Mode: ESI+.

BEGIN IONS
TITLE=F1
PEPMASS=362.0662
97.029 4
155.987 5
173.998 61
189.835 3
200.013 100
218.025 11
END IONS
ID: No confident match or formula. Eluted at 77 s.

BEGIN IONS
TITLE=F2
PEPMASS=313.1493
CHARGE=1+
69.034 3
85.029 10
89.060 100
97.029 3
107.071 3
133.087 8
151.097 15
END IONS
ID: C12H25O9+; most likely C12H24O9 as [M+H]+. No structure assigned. Class: Organooxygen compounds. Eluted at 77 s.
Possible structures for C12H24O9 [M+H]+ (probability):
- OCCOCCOCCOC1OC(CO)C(O)C(O)C1O (in silico): 0.18
- something else: 0.82
Fragment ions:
- 85.029 C4H5O2+
- 89.060 C4H9O2+

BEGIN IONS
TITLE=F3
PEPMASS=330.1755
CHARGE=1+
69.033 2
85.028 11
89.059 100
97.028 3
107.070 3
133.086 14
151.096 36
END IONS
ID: C12H28NO9+; most likely C12H24O9 as [M+NH4]+. No structure assigned. Class: Organooxygen compounds. Eluted at 78 s.
Possible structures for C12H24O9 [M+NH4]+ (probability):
- OCCOCCOCCOC1OC(CO)C(O)C(O)C1O (in silico): 0.17
- something else: 0.83
Fragment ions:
- 85.028 C4H5O2+
- 89.059 C4H9O2+
- 133.086 C6H13O3+
- 151.096 C6H15O4+

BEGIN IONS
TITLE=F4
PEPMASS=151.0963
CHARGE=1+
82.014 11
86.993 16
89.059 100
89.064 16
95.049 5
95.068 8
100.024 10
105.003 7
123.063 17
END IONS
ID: C6H15O4+; most likely C6H14O4 as [M+H]+. No structure assigned. Eluted at 79 s.
Possible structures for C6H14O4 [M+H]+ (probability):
- Triethylene glycol, OCCOCCOCCO: 0.46
- something else: 0.54
Fragment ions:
- 89.059 C4H9O2+ loss of C2H6O2

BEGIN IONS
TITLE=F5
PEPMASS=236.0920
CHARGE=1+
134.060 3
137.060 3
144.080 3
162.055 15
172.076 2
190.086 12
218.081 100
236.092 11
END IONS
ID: C12H14NO4+; most likely C12H13NO4 as [M+H]+. No structure assigned. Eluted at 81 s.
Fragment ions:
- 162.055 C9H8NO2+ loss of C3H6O2
- 190.086 C11H12NO2+ loss of CH2O2
- 218.081 C12H12NO3+ loss of H2O
- 236.092 C12H14NO4+ (precursor)

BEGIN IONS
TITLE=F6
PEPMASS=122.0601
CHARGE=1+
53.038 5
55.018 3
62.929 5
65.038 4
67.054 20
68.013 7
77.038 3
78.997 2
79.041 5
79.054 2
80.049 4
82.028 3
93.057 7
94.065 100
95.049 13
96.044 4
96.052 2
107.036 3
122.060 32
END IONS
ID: The ion is C7H8NO+. Eluted at 82 s.
Fragment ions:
- 53.038 C4H5+ loss of C3H3NO
- 67.054 C5H7+ loss of C2HNO
- 68.013 C3H2NO+ loss of C4H6
- 80.049 C5H6N+ loss of C2H2O
- 94.065 C6H8N+ loss of CO
- 95.049 C6H7O+ loss of HCN
- 122.060 C7H8NO+ (precursor)

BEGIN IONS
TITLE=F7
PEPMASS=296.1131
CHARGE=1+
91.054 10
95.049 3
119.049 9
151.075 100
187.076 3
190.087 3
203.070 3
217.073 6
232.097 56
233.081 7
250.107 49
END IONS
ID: C14H18NO6+; most likely C14H17NO6 as [M+H]+. No structure assigned. Eluted at 84 s.
Fragment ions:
- 91.054 C7H7+
- 119.049 C8H7O+
- 151.075 C9H11O2+
- 232.097 C13H14NO3+ loss of CH2O2 + H2O
- 233.081 C13H13O4+ loss of CH5NO2
- 250.107 C13H16NO4+ loss of CH2O2

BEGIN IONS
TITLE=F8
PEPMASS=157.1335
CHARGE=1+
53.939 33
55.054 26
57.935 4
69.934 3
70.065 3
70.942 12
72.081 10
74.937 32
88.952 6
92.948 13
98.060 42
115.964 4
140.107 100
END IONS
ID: C8H17N2O+; most likely C8H16N2O as [M+H]+. No structure assigned. Class: Pyrrolidines. Eluted at 84 s.
Possible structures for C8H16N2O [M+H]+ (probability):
- 4-amino-1-pyrrolidin-1-ylbutan-1-one, NCCCC(=O)N1CCCC1: 0.28
- something else: 0.72
Fragment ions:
- 55.054 C4H7+
- 72.081 C4H10N+ loss of C4H7NO
- 98.060 C5H8NO+ loss of C3H9N
- 140.107 C8H14NO+ loss of NH3

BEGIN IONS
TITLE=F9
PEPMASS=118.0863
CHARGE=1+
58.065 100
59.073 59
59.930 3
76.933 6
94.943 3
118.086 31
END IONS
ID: The ion is C5H12NO2+. Class: Carboxylic acids and derivatives. Eluted at 88 s.
Fragment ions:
- 58.065 C3H8N+ loss of C2H4O2
- 118.086 C5H12NO2+ (precursor)

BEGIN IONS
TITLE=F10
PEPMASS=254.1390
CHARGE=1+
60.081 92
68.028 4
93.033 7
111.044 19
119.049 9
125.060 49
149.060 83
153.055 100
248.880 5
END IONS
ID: The ion is C13H20NO4+. Eluted at 93 s.
Fragment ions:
- 60.081 C3H10N+
- 93.033 C6H5O+
- 111.044 C6H7O2+
- 119.049 C8H7O+
- 125.060 C7H9O2+
- 149.060 C9H9O2+
- 153.055 C8H9O3+

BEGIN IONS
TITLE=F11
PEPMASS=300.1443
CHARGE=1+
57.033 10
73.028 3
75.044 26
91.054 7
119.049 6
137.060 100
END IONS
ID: The ion is C14H22NO6+. Eluted at 99 s.
Fragment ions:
- 57.033 C3H5O+
- 75.044 C3H7O2+
- 91.054 C7H7+
- 119.049 C8H7O+
- 137.060 C8H9O2+

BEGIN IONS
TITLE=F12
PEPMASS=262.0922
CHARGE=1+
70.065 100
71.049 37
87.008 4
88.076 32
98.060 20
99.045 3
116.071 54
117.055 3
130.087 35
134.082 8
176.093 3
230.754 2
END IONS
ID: C10H16NO7+; most likely C10H15NO7 as [M+H]+. No structure assigned. Class: Carboxylic acids and derivatives. Eluted at 104 s.
Fragment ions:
- 70.065 C4H8N+
- 71.049 C4H7O+
- 88.076 C4H10NO+
- 98.060 C5H8NO+
- 116.071 C5H10NO2+
- 130.087 C6H12NO2+

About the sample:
Organism or sample type: Piper
Mass spectrometer: Orbitrap ID-X
Preparation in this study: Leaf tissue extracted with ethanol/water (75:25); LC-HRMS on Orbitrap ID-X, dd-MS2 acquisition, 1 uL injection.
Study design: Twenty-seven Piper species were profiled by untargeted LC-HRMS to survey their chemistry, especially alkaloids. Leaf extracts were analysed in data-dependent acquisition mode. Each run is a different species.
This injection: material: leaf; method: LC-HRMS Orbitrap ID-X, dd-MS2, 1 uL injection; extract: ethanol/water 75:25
Title: Piper Plants LC-HRMS Screening
MassIVE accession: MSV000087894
